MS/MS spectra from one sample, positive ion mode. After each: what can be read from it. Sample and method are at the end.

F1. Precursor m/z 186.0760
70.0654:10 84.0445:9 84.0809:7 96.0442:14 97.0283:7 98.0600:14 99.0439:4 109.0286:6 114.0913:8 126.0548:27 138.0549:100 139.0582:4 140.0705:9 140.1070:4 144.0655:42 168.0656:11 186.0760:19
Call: The ion is C8H12NO4+. Likely class: Organooxygen compounds. tR 22 s.
Peaks:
- 186.0760: C8H12NO4+ (precursor)
- 168.0656: C8H10NO3+ loss of H2O
- 144.0655: C6H10NO3+ loss of C2H2O
- 140.0705: C7H10NO2+ loss of CH2O2
- 138.0549: C7H8NO2+ loss of CH4O2
- 126.0548: C6H8NO2+ loss of C2H4O2
- 114.0913: C6H12NO+ loss of C2O3
- 109.0286: C6H5O2+ loss of C2H7NO2
- 99.0439: C5H7O2+ loss of C3H5NO2
- 98.0600: C5H8NO+ loss of C3H4O3
- 97.0283: C5H5O2+ loss of C3H7NO2
- 96.0442: C5H6NO+ loss of C3H6O3
- 84.0809: C5H10N+
- 84.0445: C4H6NO+
- 70.0654: C4H8N+
Chance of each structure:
- N-acetylglucosamine, CC(=O)NC1C(O)OC(CO)C(O)C1O as [M+H-2H2O]+, p=0.30
- N-Acetyl-D-Mannosamine, CC(=O)NC(C=O)C(O)C(O)C(O)CO as [M+H-2H2O]+, p=0.13
- CC(=O)NC1C2OCC(O2)C(O)C1O as [M+H-H2O]+, p=0.09
- 2-Acetamidoglucal, CC(=O)NC1=COC(CO)C(O)C1O as [M+H-H2O]+, p=0.08
- CC(=O)NC1=CC(O)C(CO)OC1O as [M+H-H2O]+, p=0.06
- other, p=0.34

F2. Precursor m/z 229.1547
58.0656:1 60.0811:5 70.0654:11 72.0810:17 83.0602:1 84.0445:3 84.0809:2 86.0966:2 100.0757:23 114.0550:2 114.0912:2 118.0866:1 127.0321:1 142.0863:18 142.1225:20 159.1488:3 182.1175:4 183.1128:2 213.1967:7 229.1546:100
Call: The ion is C11H21N2O3+. Likely class: Carboxylic acids and derivatives. tR 22 s.
Peaks:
- 229.1546: C11H21N2O3+ (precursor)
- 183.1128: C9H15N2O2+ loss of C2H6O
- 182.1175: C10H16NO2+ loss of CH5NO
- 159.1488: C8H19N2O+ loss of C3H2O2
- 142.1225: C8H16NO+ loss of C3H5NO2
- 142.0863: C7H12NO2+ loss of C4H9NO
- 118.0866: C5H12NO2+
- 114.0912: C6H12NO+
- 114.0550: C5H8NO2+
- 100.0757: C5H10NO+
- 86.0966: C5H12N+
- 84.0809: C5H10N+
- 84.0445: C4H6NO+
- 83.0602: C4H7N2+
- 72.0810: C4H10N+
- 70.0654: C4H8N+
- 60.0811: C3H10N+
- 58.0656: C3H8N+

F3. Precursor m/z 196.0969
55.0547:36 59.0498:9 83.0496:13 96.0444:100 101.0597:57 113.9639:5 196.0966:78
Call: The ion is C10H14NO3+. tR 23 s.
Peaks:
- 196.0966: C10H14NO3+ (precursor)
- 101.0597: C5H9O2+ loss of C5H5NO
- 96.0444: C5H6NO+
- 83.0496: C5H7O+
- 59.0498: C3H7O+
- 55.0547: C4H7+
Chance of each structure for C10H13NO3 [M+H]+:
- 5-(4-oxo-1-pyridinyl)pentanoic acid, O=C(O)CCCCn1ccc(=O)cc1, p=0.14
- O=C([O-])CCCC[n+]1cccc(O)c1 (in silico), p=0.03
- other, p=0.83

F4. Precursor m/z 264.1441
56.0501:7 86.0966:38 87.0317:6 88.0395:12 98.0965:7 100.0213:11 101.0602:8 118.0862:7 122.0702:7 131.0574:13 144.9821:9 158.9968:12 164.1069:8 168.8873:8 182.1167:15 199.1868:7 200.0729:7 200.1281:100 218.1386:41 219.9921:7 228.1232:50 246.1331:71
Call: C11H22NO6+; most likely C11H21NO6 as [M+H]+. No structure assigned. Likely class: Carboxylic acids and derivatives. tR 24 s.
Peaks:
- 246.1331: C11H20NO5+ loss of H2O
- 228.1232: C11H18NO4+ loss of 2 H2O
- 218.1386: C10H20NO4+ loss of CH2O2
- 200.1281: C10H18NO3+ loss of CH2O2 + H2O
- 182.1167: C10H16NO2+ loss of CH6O4
- 164.1069: C10H14NO+
- 118.0862: C5H12NO2+
- 101.0602: C5H9O2+
- 98.0965: C6H12N+
- 88.0395: C3H6NO2+
- 86.0966: C5H12N+
- 56.0501: C3H6N+
Chance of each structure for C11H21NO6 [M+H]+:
- CC(C)CC(NCC(=O)C(O)C(O)CO)C(=O)O, p=0.19
- CC(C)CC(NCC1(O)OCC(O)C1O)C(=O)O (in silico), p=0.06
- other, p=0.75

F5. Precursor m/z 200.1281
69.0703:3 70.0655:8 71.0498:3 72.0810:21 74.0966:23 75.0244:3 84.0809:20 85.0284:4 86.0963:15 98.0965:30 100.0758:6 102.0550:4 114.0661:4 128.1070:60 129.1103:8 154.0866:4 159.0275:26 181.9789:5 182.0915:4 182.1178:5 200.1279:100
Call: The ion is C10H18NO3+. tR 24 s.
Peaks:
- 200.1279: C10H18NO3+ (precursor)
- 182.1178: C10H16NO2+ loss of H2O
- 154.0866: C8H12NO2+ loss of C2H6O
- 128.1070: C7H14NO+ loss of C3H4O2
- 102.0550: C4H8NO2+ loss of C6H10O
- 100.0758: C5H10NO+
- 98.0965: C6H12N+
- 86.0963: C5H12N+
- 85.0284: C4H5O2+
- 84.0809: C5H10N+
- 74.0966: C4H12N+
- 72.0810: C4H10N+
- 71.0498: C4H7O+
- 70.0655: C4H8N+
- 69.0703: C5H9+

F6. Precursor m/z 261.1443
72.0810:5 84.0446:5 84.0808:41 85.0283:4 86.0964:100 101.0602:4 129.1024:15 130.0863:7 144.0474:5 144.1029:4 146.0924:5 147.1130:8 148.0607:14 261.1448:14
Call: Formula C11H20N2O5, ion [M+H]+. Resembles Leu-Glu (CC(C)CC(N)C(=O)NC(CCC(=O)O)C(=O)O) but not peak for peak; possibly an isomer. (Organic acids and derivatives / Carboxylic acids and derivatives). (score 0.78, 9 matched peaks). tR 25 s.
Peaks:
- 261.1448: C11H21N2O5+ (precursor)
- 148.0607: C5H10NO4+
- 147.1130: C6H15N2O2+
- 130.0863: C6H12NO2+
- 129.1024: C6H13N2O+
- 86.0964: C5H12N+
- 85.0283: C4H5O2+
- 84.0808: C5H10N+
- 84.0446: C4H6NO+
- 72.0810: C4H10N+

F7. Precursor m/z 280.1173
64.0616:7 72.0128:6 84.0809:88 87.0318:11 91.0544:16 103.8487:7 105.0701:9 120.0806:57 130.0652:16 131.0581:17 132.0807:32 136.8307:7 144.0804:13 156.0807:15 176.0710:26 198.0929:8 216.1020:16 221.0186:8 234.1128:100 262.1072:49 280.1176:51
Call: The ion is C14H18NO5+. tR 31 s.
Peaks:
- 280.1176: C14H18NO5+ (precursor)
- 262.1072: C14H16NO4+ loss of H2O
- 234.1128: C13H16NO3+ loss of CH2O2
- 216.1020: C13H14NO2+ loss of CH2O2 + H2O
- 176.0710: C10H10NO2+
- 156.0807: C11H10N+
- 144.0804: C10H10N+
- 132.0807: C9H10N+
- 130.0652: C9H8N+
- 120.0806: C8H10N+
- 105.0701: C8H9+
- 91.0544: C7H7+
- 84.0809: C5H10N+

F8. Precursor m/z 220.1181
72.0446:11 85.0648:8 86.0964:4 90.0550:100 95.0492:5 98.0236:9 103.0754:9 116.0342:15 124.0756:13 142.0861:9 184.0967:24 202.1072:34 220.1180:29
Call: [M+H]+, C9H17NO5, CC(C)(CO)C(O)C(=O)NCCC(=O)O, pantothenic acid [level 2]. Belongs to Organic oxygen compounds > Organooxygen compounds. tR 32 s.
Peaks:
- 220.1180: C9H18NO5+ (precursor)
- 202.1072: C9H16NO4+ loss of H2O
- 184.0967: C9H14NO3+ loss of 2 H2O
- 142.0861: C7H12NO2+ loss of C2H6O3
- 124.0756: C7H10NO+ loss of C2H8O4
- 116.0342: C4H6NO3+ (piece *C(=O)NCCC(=O)O)
- 103.0754: C5H11O2+ (piece *C(O)C(C)(C)CO)
- 98.0236: C4H4NO2+
- 95.0492: C6H7O+
- 90.0550: C3H8NO2+
- 86.0964: C5H12N+
- 85.0648: C5H9O+
- 72.0446: C3H6NO+

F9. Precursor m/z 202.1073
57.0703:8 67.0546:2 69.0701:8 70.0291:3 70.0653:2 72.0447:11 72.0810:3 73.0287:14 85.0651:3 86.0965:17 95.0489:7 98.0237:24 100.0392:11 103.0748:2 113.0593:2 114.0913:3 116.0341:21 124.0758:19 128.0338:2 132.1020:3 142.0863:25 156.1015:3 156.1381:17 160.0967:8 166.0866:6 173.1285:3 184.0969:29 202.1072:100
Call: The ion is C9H16NO4+. Likely class: Organooxygen compounds. tR 32 s.
Peaks:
- 202.1072: C9H16NO4+ (precursor)
- 184.0969: C9H14NO3+ loss of H2O
- 166.0866: C9H12NO2+ loss of 2 H2O
- 160.0967: C7H14NO3+ loss of C2H2O
- 156.1015: C8H14NO2+ loss of CH2O2
- 142.0863: C7H12NO2+ loss of C2H4O2
- 132.1020: C6H14NO2+ loss of C3H2O2
- 128.0338: C5H6NO3+ loss of C4H10O
- 124.0758: C7H10NO+ loss of C2H6O3
- 116.0341: C4H6NO3+ loss of C5H10O
- 114.0913: C6H12NO+ loss of C3H4O3
- 113.0593: C6H9O2+ loss of C3H7NO2
- 103.0748: C5H11O2+ loss of C4H5NO2
- 100.0392: C4H6NO2+
- 98.0237: C4H4NO2+
- 95.0489: C6H7O+
- 86.0965: C5H12N+
- 85.0651: C5H9O+
- 73.0287: C3H5O2+
- 72.0810: C4H10N+
- 72.0447: C3H6NO+
- 70.0653: C4H8N+
- 70.0291: C3H4NO+
- 69.0701: C5H9+
- 67.0546: C5H7+
- 57.0703: C4H9+

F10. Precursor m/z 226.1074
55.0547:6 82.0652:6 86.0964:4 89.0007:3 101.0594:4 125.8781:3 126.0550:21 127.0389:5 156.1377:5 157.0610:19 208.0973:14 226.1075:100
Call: The ion is C11H16NO4+. tR 34 s.
Peaks:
- 226.1075: C11H16NO4+ (precursor)
- 208.0973: C11H14NO3+ loss of H2O
- 127.0389: C6H7O3+ loss of C5H9NO
- 126.0550: C6H8NO2+
- 101.0594: C5H9O2+
- 86.0964: C5H12N+
- 82.0652: C5H8N+
- 55.0547: C4H7+

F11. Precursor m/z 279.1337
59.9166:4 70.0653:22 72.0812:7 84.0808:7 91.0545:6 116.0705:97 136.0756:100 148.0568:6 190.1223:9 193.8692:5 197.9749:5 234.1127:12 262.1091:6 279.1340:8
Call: [M+H]+ of tyrosyl-proline (C14H18N2O4); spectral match. NC(Cc1ccc(O)cc1)C(=O)N1CCCC1C(=O)O. Compound class: Organic acids and derivatives > Carboxylic acids and derivatives. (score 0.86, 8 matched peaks). tR 36 s.
Peaks:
- 279.1340: C14H19N2O4+ (precursor)
- 234.1127: C13H16NO3+ loss of CH3NO
- 136.0756: C8H10NO+ tyrosine immonium
- 116.0705: C5H10NO2+ (piece *N1CCCC1C(=O)O)
- 91.0545: C7H7+ benzyl/tropylium
- 84.0808: C5H10N+
- 72.0812: C4H10N+
- 70.0653: C4H8N+ pyrrolinium (proline/pyrrolidine immonium)

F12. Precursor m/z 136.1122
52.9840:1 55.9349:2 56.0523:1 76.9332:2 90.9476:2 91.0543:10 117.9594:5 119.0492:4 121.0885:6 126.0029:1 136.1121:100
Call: The ion is C9H14N+. tR 39 s.
Peaks:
- 136.1121: C9H14N+ (precursor)
- 121.0885: C8H11N+•
- 91.0543: C7H7+ loss of C2H7N

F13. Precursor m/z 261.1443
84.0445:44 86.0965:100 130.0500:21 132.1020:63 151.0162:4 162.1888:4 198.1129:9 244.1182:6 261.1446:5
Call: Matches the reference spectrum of gamma-Glutamylleucine. Formula C11H20N2O5, ion [M+H]+, structure CC(C)CC(NC(=O)CCC(N)C(=O)O)C(=O)O. A positional isomer or stereoisomer could give the same spectrum. Belongs to Organic acids and derivatives / Carboxylic acids and derivatives. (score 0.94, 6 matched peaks). tR 63 s.
Peaks:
- 261.1446: C11H21N2O5+ (precursor)
- 244.1182: C11H18NO5+ loss of NH3
- 198.1129: C10H16NO3+ loss of CH5NO2
- 132.1020: C6H14NO2+
- 130.0500: C5H8NO3+
- 86.0965: C5H12N+
- 84.0445: C4H6NO+

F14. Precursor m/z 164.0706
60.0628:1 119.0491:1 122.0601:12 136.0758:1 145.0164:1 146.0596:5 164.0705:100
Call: C9H10NO2+; most likely C9H9NO2 as [M+H]+. No structure assigned. tR 68 s.
Peaks:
- 164.0705: C9H10NO2+ (precursor)
- 146.0596: C9H8NO+ loss of H2O
- 136.0758: C8H10NO+ loss of CO
- 122.0601: C7H8NO+ loss of C2H2O
- 119.0491: C8H7O+ loss of CH3NO
Chance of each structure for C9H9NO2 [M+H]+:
- 7-Hydroxy-3,4-dihydrocarbostyril, O=C1CCc2ccc(O)cc2N1, p=0.08
- O=C1CCc2cc(O)ccc2N1, p=0.03
- O=C1CCc2cccc(O)c2N1, p=0.03
- other, p=0.86

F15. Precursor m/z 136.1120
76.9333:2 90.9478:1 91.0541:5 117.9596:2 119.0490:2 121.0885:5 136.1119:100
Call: The ion is C9H14N+. tR 70 s.
Peaks:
- 136.1119: C9H14N+ (precursor)
- 121.0885: C8H11N+•
- 91.0541: C7H7+ loss of C2H7N

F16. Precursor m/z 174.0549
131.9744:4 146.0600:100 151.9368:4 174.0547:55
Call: The ion is C10H8NO2+. tR 71 s.
Peaks:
- 174.0547: C10H8NO2+ (precursor)
- 146.0600: C9H8NO+ loss of CO
Chance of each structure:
- (2-oxo-2,3-dihydro-1H-indol-3-yl)acetic acid, O=C(O)CC1C(O)=Nc2ccccc21 as [M+H-H2O]+, p=0.26
- N-Phenylmaleimide, O=C1C=CC(=O)N1c1ccccc1 as [M+H]+, p=0.04
- other, p=0.70

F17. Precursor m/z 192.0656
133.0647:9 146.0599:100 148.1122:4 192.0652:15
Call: C10H10NO3+; most likely C10H9NO3 as [M+H]+. No structure assigned. tR 122 s.
Peaks:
- 192.0652: C10H10NO3+ (precursor)
- 146.0599: C9H8NO+ loss of CH2O2
- 133.0647: C9H9O+ loss of CHNO2
Chance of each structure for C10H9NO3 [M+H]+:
- 5-hydroxyindole-3-acetic acid, O=C(O)Cc1c[nH]c2ccc(O)cc12, p=0.29
- other, p=0.71

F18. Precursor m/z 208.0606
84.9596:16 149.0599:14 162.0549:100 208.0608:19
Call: C10H10NO4+; most likely C10H9NO4 as [M+H]+. No structure assigned. tR 127 s.
Peaks:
- 208.0608: C10H10NO4+ (precursor)
- 162.0549: C9H8NO2+ loss of CH2O2
- 149.0599: C9H9O2+ loss of CHNO2

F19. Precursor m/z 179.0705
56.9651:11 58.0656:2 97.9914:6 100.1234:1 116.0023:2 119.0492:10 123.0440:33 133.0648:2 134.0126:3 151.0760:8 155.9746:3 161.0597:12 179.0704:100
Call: C10H11O3+; most likely C10H10O3 as [M+H]+. No structure assigned. tR 131 s.
Peaks:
- 179.0704: C10H11O3+ (precursor)
- 161.0597: C10H9O2+ loss of H2O
- 151.0760: C9H11O2+ loss of CO
- 133.0648: C9H9O+ loss of CH2O2
- 123.0440: C7H7O2+ loss of C3H4O
- 119.0492: C8H7O+ loss of C2H4O2
Chance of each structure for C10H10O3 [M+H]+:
- 5,6-dihydroxy-2-methyl-2,3-dihydroinden-1-one, CC1Cc2cc(O)c(O)cc2C1=O, p=0.17
- 3-(3,4-dihydroxyphenyl)-2-methylprop-2-enal, CC(C=O)=Cc1ccc(O)c(O)c1, p=0.04
- 6,7-dihydroxy-3,4-dihydro-2H-naphthalen-1-one, O=C1CCCc2cc(O)c(O)cc21, p=0.03
- other, p=0.76

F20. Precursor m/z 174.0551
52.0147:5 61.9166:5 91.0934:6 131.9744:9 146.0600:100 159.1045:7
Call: C10H8NO2+; most likely C10H7NO2 as [M+H]+. No structure assigned. tR 142 s.
Peaks:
- 146.0600: C9H8NO+ loss of CO
Chance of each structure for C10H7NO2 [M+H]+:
- N-Phenylmaleimide, O=C1C=CC(=O)N1c1ccccc1, p=0.07
- 2-quinolinecarboxylic acid, O=C(O)c1ccc2ccccc2n1, p=0.03
- other, p=0.90

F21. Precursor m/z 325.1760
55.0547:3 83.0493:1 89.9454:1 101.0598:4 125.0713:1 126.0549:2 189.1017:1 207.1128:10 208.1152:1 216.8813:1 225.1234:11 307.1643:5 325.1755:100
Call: Best ion formula, uncertain: C16H25N2O5+. tR 145 s.
Peaks:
- 325.1755: C16H25N2O5+ (precursor)
- 307.1643: C16H23N2O4+ loss of H2O
- 225.1234: C11H17N2O3+
- 207.1128: C11H15N2O2+
- 189.1017: C11H13N2O+
- 126.0549: C6H8NO2+
- 125.0713: C6H9N2O+
- 101.0598: C5H9O2+
- 83.0493: C5H7O+
- 55.0547: C4H7+

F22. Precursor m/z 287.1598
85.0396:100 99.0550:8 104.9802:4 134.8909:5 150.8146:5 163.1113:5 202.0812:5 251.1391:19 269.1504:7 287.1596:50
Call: C13H23N2O5+; most likely C13H22N2O5 as [M+H]+. No structure assigned. tR 155 s.
Peaks:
- 287.1596: C13H23N2O5+ (precursor)
- 269.1504: C13H21N2O4+ loss of H2O
- 251.1391: C13H19N2O3+ loss of 2 H2O
- 163.1113: C11H15O+
- 99.0550: C4H7N2O+
- 85.0396: C3H5N2O+
Chance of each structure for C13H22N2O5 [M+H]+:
- O=C(O)CCCCCCCC(C(=O)O)C1CNC(=O)N1 (in silico), p=0.13
- other, p=0.87

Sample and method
Organism: Rattus norvegicus
MS platform: Q Exactive
Preparation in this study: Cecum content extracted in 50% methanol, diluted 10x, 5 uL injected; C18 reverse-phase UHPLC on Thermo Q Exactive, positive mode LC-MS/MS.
Setting: site NY
Extract: 50% MeOH
Material: cecum
Method: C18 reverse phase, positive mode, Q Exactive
Study: CMI - SEED - Cecum Metabolomics
